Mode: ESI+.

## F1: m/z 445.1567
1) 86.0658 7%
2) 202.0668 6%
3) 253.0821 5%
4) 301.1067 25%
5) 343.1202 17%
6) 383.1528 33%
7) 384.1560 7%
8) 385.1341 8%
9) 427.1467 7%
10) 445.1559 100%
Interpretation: Formula only (level 4): C19H21FN8O2S, [M+H]+. It comes off at 152 s.
Peak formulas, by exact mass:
- 445.1559 C19H22FN8O2S+ (precursor)
- 427.1467 C19H20FN8OS+ loss of H2O
- 385.1341 C17H18FN8S+ loss of C2H4O2
- 253.0821 C12H9N6O+
- 202.0668 C12H9FNO+

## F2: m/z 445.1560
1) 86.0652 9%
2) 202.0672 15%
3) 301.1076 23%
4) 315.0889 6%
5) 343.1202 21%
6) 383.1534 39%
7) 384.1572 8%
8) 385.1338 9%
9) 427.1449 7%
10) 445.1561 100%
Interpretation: Formula C19H18F2N8O3 ([M+H]+), rings plus double bonds: 14. No structure assigned. It comes off at 155 s.
Peak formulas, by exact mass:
- 445.1561 C19H19F2N8O3+ (precursor)
- 427.1449 C19H17F2N8O2+ loss of H2O
- 385.1338 C17H15F2N8O+ loss of C2H4O2
- 383.1534 C18H17F2N8+ loss of CH2O3
- 343.1202 C17H16FN4O3+

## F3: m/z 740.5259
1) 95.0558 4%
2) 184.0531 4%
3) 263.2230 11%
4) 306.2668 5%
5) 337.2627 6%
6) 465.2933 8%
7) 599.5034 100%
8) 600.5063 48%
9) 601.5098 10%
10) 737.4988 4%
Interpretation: [M+H]+ of PE 36:4, C41H74NO8P (rule-based lipid annotation). It comes off at 360 s.
Peak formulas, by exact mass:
- 599.5034 C39H67O4+
- 263.2230 C14H31O4+

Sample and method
Species: Amanita constricta
MS platform: impact HD
Extract: methanol
Setting: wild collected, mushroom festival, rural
Material: mushroom fruiting body tissue
Study: Mount Pisgah Mushrooms 2019 Samples
